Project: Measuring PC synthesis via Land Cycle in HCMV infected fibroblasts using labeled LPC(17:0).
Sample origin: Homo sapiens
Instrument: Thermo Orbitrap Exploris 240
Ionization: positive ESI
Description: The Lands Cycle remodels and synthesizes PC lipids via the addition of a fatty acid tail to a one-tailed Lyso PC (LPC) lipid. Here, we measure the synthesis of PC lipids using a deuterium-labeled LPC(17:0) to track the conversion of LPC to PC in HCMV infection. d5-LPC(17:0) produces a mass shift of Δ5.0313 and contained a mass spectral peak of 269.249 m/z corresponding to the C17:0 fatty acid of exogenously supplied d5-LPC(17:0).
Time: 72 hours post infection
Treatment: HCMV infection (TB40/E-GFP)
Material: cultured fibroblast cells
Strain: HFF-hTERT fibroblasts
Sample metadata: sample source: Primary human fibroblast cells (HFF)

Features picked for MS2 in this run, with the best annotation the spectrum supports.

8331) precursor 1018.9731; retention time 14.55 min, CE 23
* mz=523.4709 int=12
* mz=551.5044 int=25
* mz=577.5189 int=14 = C37H69O4+
* mz=579.5315 int=22
* mz=605.5496 int=74 = C39H73O4+
* mz=689.6454 int=10 = C45H85O4+
* mz=691.6603 int=15 = C45H87O4+
* mz=717.6746 int=91 = C47H89O4+
* mz=719.6902 int=58 = C47H91O4+
* mz=745.7070 int=100 = C49H93O4+
Annotation: triacylglycerol; TG 62:1; C65H124O6; [M+NH4]+. Only the total of carbons and double bonds is known.

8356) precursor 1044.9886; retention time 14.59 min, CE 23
* mz=549.4882 int=17
* mz=577.5178 int=80 = C37H69O4+
* mz=605.5490 int=34 = C39H73O4+
* mz=631.5670 int=11 = C41H75O4+
* mz=717.6768 int=20 = C47H89O4+
* mz=743.6920 int=41 = C49H91O4+
* mz=745.7065 int=100 = C49H93O4+
* mz=746.7144 int=10
* mz=771.7237 int=73 = C51H95O4+
* mz=773.7420 int=8
Annotation: Best ion formula, uncertain: C67H130NO6+.

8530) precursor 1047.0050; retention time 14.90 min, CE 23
* mz=315.1588 int=13
* mz=551.5032 int=41
* mz=579.5352 int=22 = C37H71O4+
* mz=605.5510 int=16 = C39H73O4+
* mz=633.5837 int=15
* mz=717.6799 int=27
* mz=745.7072 int=48 = C49H93O4+
* mz=747.7234 int=24 = C49H95O4+
* mz=773.7379 int=100 = C51H97O4+
* mz=880.3956 int=14
Annotation: Best ion formula, uncertain: C67H132NO6+.
